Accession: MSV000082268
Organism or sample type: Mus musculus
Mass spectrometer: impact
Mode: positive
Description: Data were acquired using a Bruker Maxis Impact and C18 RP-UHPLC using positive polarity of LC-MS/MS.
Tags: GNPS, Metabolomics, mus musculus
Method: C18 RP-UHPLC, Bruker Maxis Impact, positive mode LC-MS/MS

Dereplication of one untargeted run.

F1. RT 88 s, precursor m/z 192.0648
main peaks, above 15% of base peak: 146.059 [C9H8NO+]. other peaks, below 15%: 91.053 [C7H7+] 117.057 118.065 [C8H8N+] 119.048 [C8H7O+] 147.062.
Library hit: 5-hydroxyindole-3-acetic acid; C10H9NO3; [M+H]+; O=C(O)Cc1c[nH]c2ccc(O)cc12. (Organoheterocyclic compounds > Indoles and derivatives)

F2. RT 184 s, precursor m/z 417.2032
main peaks, above 15% of base peak: 123.044 [C7H7O2+] 165.053 [C9H9O3+] 236.127 [C13H18NO3+] 237.129 253.154 [C13H21N2O3+]. other peaks, below 15%: 110.071 120.079 122.061 151.063 185.164 [C10H21N2O+] 187.111 [C13H15O+] 251.153 [C17H19N2+] 252.161 254.151.
Ion C22H29N2O6+, likely [M+H]+ of C22H28N2O6; structure open.
Ranked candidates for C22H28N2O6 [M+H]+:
O=C(CCc1ccc(O)c(O)c1)NCCCCNC(=O)CCc1ccc(O)c(O)c1 (in silico): 21%
O=C(CCc1ccc(O)cc1O)NCCCCNC(=O)CCc1ccc(O)cc1O: 4%
something else: 75%

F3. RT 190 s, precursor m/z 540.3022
main peaks, above 15% of base peak: 185.091 [C8H13N2O3+] 213.086 [C9H13N2O4+] 229.154 [C11H21N2O3+] 312.155 [C14H22N3O5+]. other peaks, below 15%: 70.067 72.083 110.071 [C5H8N3+] 120.079 [C8H10N+] 129.100 136.074 186.094 196.061 [C10H6N5+] 230.159 294.144 [C14H20N3O4+].
Ion C25H42N5O8+, likely [M+H]+ of C25H41N5O8; structure open. Likely class: Carboxylic acids and derivatives.

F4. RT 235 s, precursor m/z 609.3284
main peaks, above 15% of base peak: 358.152 [C19H22N2O5+•] 359.160 [C19H23N2O5+] 360.164 466.232 [C26H32N3O5+] 467.239 [C26H33N3O5+•] 468.248 [C26H34N3O5+] 482.228 591.317 [C33H43N4O6+]. other peaks, below 15%: 343.163 [C19H23N2O4+] 344.172 [C19H24N2O4+•] 464.220 [C31H30NO3+] 465.226 [C28H33O6+] 469.251 592.318.
Ion C33H45N4O7+, likely [M+H]+ of C33H44N4O7; structure open. Likely class: Tetrapyrroles and derivatives.

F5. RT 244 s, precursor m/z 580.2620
main peaks, above 15% of base peak: 126.021 [C2H8NO3S+] 208.061 215.179 [C16H23+] 339.266 [C24H35O+] 464.284 465.286. other peaks, below 15%: 149.132 [C11H17+] 201.163 [C15H21+] 211.148 [C16H19+] 229.157 [C16H21O+] 321.258 [C24H33+] 340.274 [C24H36O+•] 466.285 578.457.
[M+H]+ of C26H45NO9S2; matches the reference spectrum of CC(CCC(=O)NCCS(=O)(=O)O)C1CCC2C3CCC4CC(OS(=O)(=O)O)CCC4(C)C3CC(O)C12C. Isomers are not excluded.

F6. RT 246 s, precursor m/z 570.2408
main peaks, above 15% of base peak: 570.240 [precursor]. other peaks, below 15%: 180.100 271.117 343.165 344.171 468.249 [C24H31FN7O2+] 469.256 500.245 [C24H33FN8OS+•] 524.232 [C25H31FN9OS+] 534.216 [C26H29FN9OS+] 536.250 [C26H31FN9O3+] 552.229 [C26H31FN9O2S+] 553.237 [C26H32FN9O2S+•] 554.239.
Formula only (level 4): ion C26H33FN9O3S+; adduct uncertain.

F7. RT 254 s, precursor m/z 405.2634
main peaks, above 15% of base peak: 143.085 [C11H11+] 145.100 [C11H13+] 157.102 [C12H13+] 159.115 [C12H15+] 171.116 [C13H15+] 197.132 [C15H17+] 211.146 223.148 261.148 [C16H21O3+] 287.164 323.237 [C23H31O+] 353.245 369.242 [C24H33O3+] 387.253 [C24H35O4+].
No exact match. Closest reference: 3alpha,6beta,7beta,12alpha-Tetrahydroxy-5beta-cholan-24-oic Acid, CC(CCC(=O)O)C1CCC2C3C(O)C(O)C4CC(O)CCC4(C)C3CC(O)C12C ([M+H-2H2O]+ 389.2686), shifted by +15.9949 (+O). That gives C24H37O5+. The link is tentative.

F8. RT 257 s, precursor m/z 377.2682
main peaks, above 15% of base peak: 159.116 [C12H15+] 281.226 [C21H29+] 323.235 [C23H31O+] 341.248 [C23H33O2+] 342.252. other peaks, below 15%: 119.085 [C9H11+] 135.116 147.115 161.131 [C12H17+] 171.115 [C13H15+] 173.133 199.147 [C15H19+] 213.163 [C16H21+] 231.137 [C15H19O2+].
Level 2: C23H38O5 | [M+H-H2O]+ | C1C(O)C2C(CC(O)C3(C)C(C(C)CC(=O)O)CCC23)C2(C)CCC(O)CC12

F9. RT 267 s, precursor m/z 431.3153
main peaks, above 15% of base peak: 95.085 [C7H11+] 141.091 [C8H13O2+] 145.100 [C11H13+] 147.116 [C11H15+] 159.115 [C12H15+] 161.132 [C12H17+] 201.163 [C15H21+] 211.148 [C16H19+] 253.194 [C19H25+] 270.197 [C19H26O+•] 271.206 [C19H27O+] 395.294 [C27H39O2+] 396.297 413.305 [C27H41O3+].
The ion is C27H43O4+. Likely class: Steroids and steroid derivatives.

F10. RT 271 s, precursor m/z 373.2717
main peaks, above 15% of base peak: 169.100 [C13H13+] 171.116 [C13H15+] 185.132 [C14H17+] 195.114 213.127 [C15H17O+] 231.137 239.143 257.153 271.168 [C18H23O2+] 277.194 [C21H25+] 283.168 321.222 [C23H29O+] 339.232 [C23H31O2+] 357.240 [C23H33O3+].
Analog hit: a known compound | CC(C=CC(=O)O)C1CCC2C3C(O)C(O)C4CC(O)CCC4(C)C3CCC12C | [M+H-H2O]+ | delta -15.9949 | -O. Ion formula C24H37O3+. The scaffold is a hypothesis.

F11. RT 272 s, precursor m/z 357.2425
main peaks, above 15% of base peak: 119.085 [C9H11+] 131.084 [C10H11+] 133.099 145.100 [C11H13+] 147.117 [C11H15+] 157.101 [C12H13+] 159.116 [C12H15+] 171.117 [C13H15+] 185.133 197.131 [C15H17+] 213.127 [C15H17O+] 321.221 [C23H29O+] 339.232 [C23H31O2+] 341.248.
Level 3: related to the [M+H-2H2O]+ ion of 3-alpha-7-beta-12-keto, CC(CCC(=O)O)C1CCC2C3C(O)CC4CC(O)CCC4(C)C3CC(=O)C12C, with -CH2 (-14.0157 Da). That gives C23H33O3+. The formula is firmer than the structure. May be an in-source fragment of F10.

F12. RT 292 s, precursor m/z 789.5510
main peaks, above 15% of base peak: 341.247 [C23H33O2+] 342.250 359.258 [C23H35O3+]. other peaks, below 15%: 323.237 [C23H31O+] 343.254 360.262.
The ion is C46H77O10+. Likely class: Steroids and steroid derivatives.
Ranked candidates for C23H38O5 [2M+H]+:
Norcholic acid, CC(CC(=O)O)C1CCC2C3C(O)CC4CC(O)CCC4(C)C3CC(O)C12C: 30%
Noravicholic acid, CC(CC(=O)O)C1C(O)CC2C3C(O)CC4CC(O)CCC4(C)C3CCC21C: 15%
something else: 55%

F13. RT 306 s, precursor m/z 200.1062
main peaks, above 15% of base peak: 106.066 [C7H8N+] 108.045 [C6H6NO+] 109.052 [C6H7NO+•] 200.107 [precursor]. other peaks, below 15%: 107.072 110.055 176.982 185.083.
Ion C13H14NO+, likely [M+H]+ of C13H13NO; structure open. Likely class: Benzene and substituted derivatives.

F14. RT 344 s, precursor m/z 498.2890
main peaks, above 15% of base peak: 165.090 [C10H13O2+]. other peaks, below 15%: 123.117 126.021 137.094 147.116 [C11H15+] 149.095 [C10H13O+] 166.095 221.189 [C15H25O+] 346.204 [C17H32NO4S+].
The ion is C26H44NO6S+. Likely class: Prenol lipids.

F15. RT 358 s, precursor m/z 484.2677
main peaks, above 15% of base peak: 155.009 [C3H8O5P+] 299.258 [C18H35O3+] 300.261. other peaks, below 15%: 88.039 [C3H6NO2+] 95.086 98.985 149.096 [C10H13O+] 173.020 [C3H10O6P+] 312.253 [C18H34NO3+].
The ion is C21H43NO9P+. Likely class: Glycerophospholipids.

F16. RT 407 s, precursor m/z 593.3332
main peaks, above 15% of base peak: 180.101 [C10H14NO2+] 301.154 [C17H21N2O3+] 302.157. other peaks, below 15%: 181.104 303.165 [C12H23N4O5+].
The ion is C33H45N4O6+. Likely class: Tetrapyrroles and derivatives.

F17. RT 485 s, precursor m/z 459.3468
main peaks, above 15% of base peak: 165.090 [C10H13O2+] 177.091 [C11H13O2+] 205.122 [C13H17O2+]. other peaks, below 15%: 137.095 [C9H13O+] 149.096 [C10H13O+] 163.111 [C11H15O+] 166.095 175.111 [C12H15O+] 191.105 [C12H15O2+] 199.112 [C14H15O+] 203.107 [C13H15O2+] 219.137 [C14H19O2+] 413.340 [C28H45O2+] 441.340.
The ion is C29H47O4+. Likely class: Prenol lipids.
